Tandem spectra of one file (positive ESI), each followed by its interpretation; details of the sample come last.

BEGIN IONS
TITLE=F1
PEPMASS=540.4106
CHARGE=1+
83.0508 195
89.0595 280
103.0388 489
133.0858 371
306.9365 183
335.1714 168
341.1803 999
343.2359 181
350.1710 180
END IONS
C27H58NO9+; most likely C27H54O9 as [M+NH4]+. No structure assigned. Class: Carboxylic acids and derivatives. Observed at 674 s.
Possible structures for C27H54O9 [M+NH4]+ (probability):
- 0.22 CCCCCCCCCCCCCOCCOCCOCCOCCOCCOCCOCC(=O)O
- 0.78 not listed
Annotated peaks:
- 89.0595 = C4H9O2+
- 103.0388 = C4H7O3+
- 133.0858 = C6H13O3+
- 341.1803 = C14H29O9+ loss of C13H29N

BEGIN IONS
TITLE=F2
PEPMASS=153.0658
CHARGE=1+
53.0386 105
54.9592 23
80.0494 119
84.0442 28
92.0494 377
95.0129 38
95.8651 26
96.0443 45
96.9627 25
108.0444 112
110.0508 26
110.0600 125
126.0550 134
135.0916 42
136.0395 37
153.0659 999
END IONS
Level 3: C7H8N2O2 | [M+H]+ | Cn1ccc(=O)c(C(=N)O)c1 or isomer. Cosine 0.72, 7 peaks. Observed at 674 s.
Annotated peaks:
- 53.0386 = C4H5+ loss of C3H4N2O2
- 80.0494 = C5H6N+ loss of C2H3NO2
- 84.0442 = C4H6NO+ loss of C3H3NO
- 92.0494 = C6H6N+ loss of CH3NO2
- 95.0129 = C5H3O2+ loss of C2H6N2
- 108.0444 = C6H6NO+ loss of CH3NO
- 136.0395 = C7H6NO2+ loss of NH3
- 153.0659 = C7H9N2O2+ precursor

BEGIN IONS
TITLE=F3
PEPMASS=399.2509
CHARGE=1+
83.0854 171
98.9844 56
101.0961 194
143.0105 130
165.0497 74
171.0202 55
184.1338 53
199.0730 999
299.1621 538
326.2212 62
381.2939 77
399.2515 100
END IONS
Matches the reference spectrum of Tri(butoxyethyl)phosphate. Formula C18H39O7P, ion [M+H]+, structure CCCCOCCOP(=O)(OCCOCCCC)OCCOCCCC. A positional isomer or stereoisomer could give the same spectrum. Compound class: Organic phosphoric acids and derivatives. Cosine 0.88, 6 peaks. Observed at 686 s.
Annotated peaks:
- 83.0854 = C6H11+
- 98.9844 = H4O4P+
- 101.0961 = C6H13O+
- 143.0105 = C2H8O5P+
- 199.0730 = C6H16O5P+
- 299.1621 = C12H28O6P+ loss of C6H12O
- 399.2515 = C18H40O7P+ precursor

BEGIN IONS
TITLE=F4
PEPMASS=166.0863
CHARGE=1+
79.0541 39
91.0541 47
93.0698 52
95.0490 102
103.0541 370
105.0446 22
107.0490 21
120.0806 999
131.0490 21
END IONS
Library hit: Phenylalanine; C9H11NO2; [M+H]+; NC(Cc1ccccc1)C(=O)O. Stereochemistry is not determined. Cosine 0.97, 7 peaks. Observed at 656 s.
Annotated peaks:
- 79.0541 = C6H7+ loss of C3H5NO2
- 91.0541 = C7H7+ benzyl/tropylium
- 93.0698 = C7H9+ loss of C2H3NO2
- 95.0490 = C6H7O+ loss of C3H5NO
- 103.0541 = C8H7+ loss of CH5NO2
- 107.0490 = C7H7O+ loss of C2H5NO
- 120.0806 = C8H10N+ phenylalanine immonium

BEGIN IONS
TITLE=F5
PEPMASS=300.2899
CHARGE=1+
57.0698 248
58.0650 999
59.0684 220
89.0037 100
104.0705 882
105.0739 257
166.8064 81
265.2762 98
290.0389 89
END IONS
The ion is C18H38NO2+. Observed at 636 s.
Possible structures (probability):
- 0.06 laurcetium, CCCCCCCCCCCC[N+](C)(C)CC(=O)OCC as [M]+
- 0.04 carboxymethyl-dimethyl-tetradecylazanium, CCCCCCCCCCCCCC[N+](C)(C)CC(=O)O as [M+H]+
- 0.90 not listed
Annotated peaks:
- 57.0698 = C4H9+
- 58.0650 = C3H8N+
- 104.0705 = C4H10NO2+ loss of C14H28

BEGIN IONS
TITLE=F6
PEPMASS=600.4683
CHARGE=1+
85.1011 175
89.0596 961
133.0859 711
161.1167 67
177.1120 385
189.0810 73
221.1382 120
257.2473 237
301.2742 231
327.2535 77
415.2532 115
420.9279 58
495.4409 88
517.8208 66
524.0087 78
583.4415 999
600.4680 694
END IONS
[M+NH4]+ of C30H62O10. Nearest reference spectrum Polidocanol, CCCCCCCCCCCCOCCOCCOCCOCCOCCOCCOCCOCCOCCO; the fit is partial, so an isomer is as likely. Chain, branch and double-bond positions are not determined. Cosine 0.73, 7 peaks. Observed at 686 s.
Annotated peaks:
- 85.1011 = C6H13+
- 89.0596 = C4H9O2+
- 133.0859 = C6H13O3+
- 177.1120 = C8H17O4+
- 257.2473 = C16H33O2+
- 301.2742 = C18H37O3+
- 583.4415 = C30H63O10+ loss of NH3
- 600.4680 = C30H66NO10+ precursor

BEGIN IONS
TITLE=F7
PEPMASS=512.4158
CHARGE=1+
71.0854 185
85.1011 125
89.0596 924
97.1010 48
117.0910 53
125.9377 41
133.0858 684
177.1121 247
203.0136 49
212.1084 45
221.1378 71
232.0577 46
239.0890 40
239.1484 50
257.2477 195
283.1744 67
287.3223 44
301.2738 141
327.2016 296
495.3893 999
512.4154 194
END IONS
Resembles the [M+NH4]+ spectrum of Polidocanol (CCCCCCCCCCCCOCCOCCOCCOCCOCCOCCOCCOCCOCCO, m/z 600.4681); the precursor differs by -C4H8O2. So [M+NH4]+ of C26H54O8. The scaffold is a hypothesis. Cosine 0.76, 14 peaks. Observed at 682 s.
Annotated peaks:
- 71.0854 = C5H11+
- 85.1011 = C6H13+
- 89.0596 = C4H9O2+
- 97.1010 = C7H13+
- 117.0910 = C6H13O2+
- 133.0858 = C6H13O3+
- 177.1121 = C8H17O4+
- 221.1378 = C10H21O5+
- 239.1484 = C10H23O6+
- 257.2477 = C16H33O2+
- 283.1744 = C12H27O7+
- 327.2016 = C14H31O8+ loss of C12H27N
- 495.3893 = C26H55O8+ loss of NH3
- 512.4154 = C26H58NO8+ precursor

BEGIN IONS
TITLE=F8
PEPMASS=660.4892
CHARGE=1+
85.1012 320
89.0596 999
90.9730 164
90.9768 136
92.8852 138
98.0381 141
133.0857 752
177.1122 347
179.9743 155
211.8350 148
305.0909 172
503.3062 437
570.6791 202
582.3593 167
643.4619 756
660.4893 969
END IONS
C32H70NO12+; most likely C32H66O12 as [M+NH4]+. No structure assigned. Class: Organooxygen compounds. Observed at 678 s.
Possible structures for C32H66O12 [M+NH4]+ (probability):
- 0.44 CCCCCCCCCCOCCOCCOCCOCCOCCOCCOCCOCCOCCOCCOCCO
- 0.56 not listed
Annotated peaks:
- 85.1012 = C6H13+
- 89.0596 = C4H9O2+
- 133.0857 = C6H13O3+
- 177.1122 = C8H17O4+
- 503.3062 = C22H47O12+ loss of C10H23N
- 643.4619 = C32H67O12+ loss of NH3
- 660.4893 = C32H70NO12+ precursor

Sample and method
Instrument: Orbitrap Fusion Lumos
Preparation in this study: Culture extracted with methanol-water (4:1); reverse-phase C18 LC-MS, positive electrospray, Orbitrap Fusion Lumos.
Run details: extract: methanol-water (4:1); material: culture; treatment: cholic acid and deoxycholic acid without GR-7; run type: medium control; method: C18 reverse phase, positive ESI, Orbitrap Fusion Lumos
Dataset: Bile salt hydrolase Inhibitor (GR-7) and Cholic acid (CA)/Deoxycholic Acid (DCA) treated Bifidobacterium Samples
Tags: Bifidobacterium, Bile Acids, GR-7
Accession: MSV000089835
